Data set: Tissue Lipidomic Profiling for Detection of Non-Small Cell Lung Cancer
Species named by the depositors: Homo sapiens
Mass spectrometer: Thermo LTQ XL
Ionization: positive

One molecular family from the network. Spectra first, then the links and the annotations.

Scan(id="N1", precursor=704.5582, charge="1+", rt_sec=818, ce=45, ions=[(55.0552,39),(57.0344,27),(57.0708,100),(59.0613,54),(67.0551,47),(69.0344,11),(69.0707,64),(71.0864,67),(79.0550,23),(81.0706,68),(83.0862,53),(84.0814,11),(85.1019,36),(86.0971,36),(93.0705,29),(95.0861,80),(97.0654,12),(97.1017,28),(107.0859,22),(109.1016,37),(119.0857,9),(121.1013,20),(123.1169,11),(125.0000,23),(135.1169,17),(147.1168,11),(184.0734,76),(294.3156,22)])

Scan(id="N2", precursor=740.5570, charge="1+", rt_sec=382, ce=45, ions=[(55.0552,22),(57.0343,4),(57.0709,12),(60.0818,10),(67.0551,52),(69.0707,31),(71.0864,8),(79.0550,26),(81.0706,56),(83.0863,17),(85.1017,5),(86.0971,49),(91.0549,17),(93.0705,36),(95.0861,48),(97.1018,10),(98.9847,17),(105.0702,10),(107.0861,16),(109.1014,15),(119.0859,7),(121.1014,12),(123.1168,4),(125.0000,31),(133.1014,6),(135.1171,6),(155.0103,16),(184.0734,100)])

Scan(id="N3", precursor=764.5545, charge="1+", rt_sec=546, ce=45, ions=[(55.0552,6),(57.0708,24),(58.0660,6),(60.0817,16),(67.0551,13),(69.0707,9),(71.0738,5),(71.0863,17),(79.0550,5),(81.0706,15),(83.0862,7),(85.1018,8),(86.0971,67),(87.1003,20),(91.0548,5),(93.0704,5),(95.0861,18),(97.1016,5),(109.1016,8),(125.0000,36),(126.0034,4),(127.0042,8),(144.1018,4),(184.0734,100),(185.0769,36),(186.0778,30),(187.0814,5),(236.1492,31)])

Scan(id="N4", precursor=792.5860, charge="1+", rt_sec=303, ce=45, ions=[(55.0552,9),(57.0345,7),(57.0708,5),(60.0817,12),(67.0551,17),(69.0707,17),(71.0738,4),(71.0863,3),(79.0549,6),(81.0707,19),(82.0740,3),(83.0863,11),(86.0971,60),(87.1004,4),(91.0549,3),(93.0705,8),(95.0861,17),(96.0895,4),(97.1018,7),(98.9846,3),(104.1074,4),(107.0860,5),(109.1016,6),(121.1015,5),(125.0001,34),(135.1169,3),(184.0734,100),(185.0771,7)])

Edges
N4 = N2 +C4H4 (52.0290)
N4 = N3 +C2H4 (28.0315)
N2 = N1 +C3 (35.9988)

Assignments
N4: Level 3: PC O-38:6 | C46H82NO7P | [M+H]+.
N2: Level 3: PC O-34:4 | C42H78NO7P | [M+H]+.
N3: Lipid: PC O-36:6 (C44H78NO7P, [M+H]+).
N1: Assigned ions: 184.0734 C5H15NO4P+, 95.0861 C7H11+, 83.0862 C6H11+, 81.0706 C6H9+, 71.0864 C5H11+, 69.0707 C5H9+. [M+H]+ of PC O-31:1, C39H78NO7P (rule-based lipid annotation).
